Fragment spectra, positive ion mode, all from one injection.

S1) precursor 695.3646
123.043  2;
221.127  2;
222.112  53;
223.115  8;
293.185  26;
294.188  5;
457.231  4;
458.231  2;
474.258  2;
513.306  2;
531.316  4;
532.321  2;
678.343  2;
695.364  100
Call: C37H51N4O9+; most likely C37H50N4O9 as [M+H]+. No structure assigned. Likely class: Phenols. Confidence 0.99. Observed at 236 s.
Fragment ions: 695.364 precursor | 531.316 C28H43N4O6+ | 457.231 C25H33N2O6+ | 293.185 C16H25N2O3+ | 222.112 C12H16NO3+ | 221.127 C12H17N2O2+ | 123.043 C7H7O2+
Candidates for C37H50N4O9 [M+H]+, with the chance of each: NCCCN(CCCCN(CCCNC(=O)CCc1ccc(O)c(O)c1)C(=O)CCc1ccc(O)c(O)c1)C(=O)CCc1ccc(O)c(O)c1, p=19% | O=C(CCc1ccc(O)c(O)c1)NCCCNCCCCN(CCCNC(=O)CCc1ccc(O)c(O)c1)C(=O)CCc1ccc(O)c(O)c1 (in silico), p=19% | something else, p=62%

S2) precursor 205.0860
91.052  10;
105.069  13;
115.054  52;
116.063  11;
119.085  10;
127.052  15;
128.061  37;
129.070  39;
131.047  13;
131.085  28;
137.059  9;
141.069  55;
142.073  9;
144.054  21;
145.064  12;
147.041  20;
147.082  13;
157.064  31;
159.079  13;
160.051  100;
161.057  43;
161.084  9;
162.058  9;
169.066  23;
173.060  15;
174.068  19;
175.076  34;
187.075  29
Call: The ion is C12H13O3+. Confidence 1.00. Observed at 236 s.
Fragment ions: 187.075 C12H11O2+ | 175.076 C11H11O2+ | 160.051 C10H8O2+• | 157.064 C11H9O+ | 145.064 C10H9O+ | 141.069 C11H9+ | 137.059 C8H9O2+ | 131.085 C10H11+ | 129.070 C10H9+ | 128.061 C10H8+• | 119.085 C9H11+ | 115.054 C9H7+ | 105.069 C8H9+

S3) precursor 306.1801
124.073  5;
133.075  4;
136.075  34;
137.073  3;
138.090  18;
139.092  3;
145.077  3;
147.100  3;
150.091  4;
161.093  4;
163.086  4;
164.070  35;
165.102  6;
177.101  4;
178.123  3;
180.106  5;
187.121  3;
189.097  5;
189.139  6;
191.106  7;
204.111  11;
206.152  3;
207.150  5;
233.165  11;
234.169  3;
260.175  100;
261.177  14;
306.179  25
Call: C16H24N3O3+; most likely C16H23N3O3 as [M+H]+. No structure assigned. Confidence 0.85. Observed at 239 s.
Fragment ions: 306.179 precursor | 260.175 C15H22N3O+ | 233.165 C14H21N2O+ | 191.106 C12H15O2+ | 177.101 C10H13N2O+ | 165.102 C9H13N2O+ | 164.070 C9H10NO2+ | 163.086 C9H11N2O+ | 138.090 C8H12NO+ | 136.075 C8H10NO+ | 133.075 C8H9N2+

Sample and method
Listed for the study as a whole: Homo sapiens, Rattus norvegicus
Acquired on: maXis
Preparation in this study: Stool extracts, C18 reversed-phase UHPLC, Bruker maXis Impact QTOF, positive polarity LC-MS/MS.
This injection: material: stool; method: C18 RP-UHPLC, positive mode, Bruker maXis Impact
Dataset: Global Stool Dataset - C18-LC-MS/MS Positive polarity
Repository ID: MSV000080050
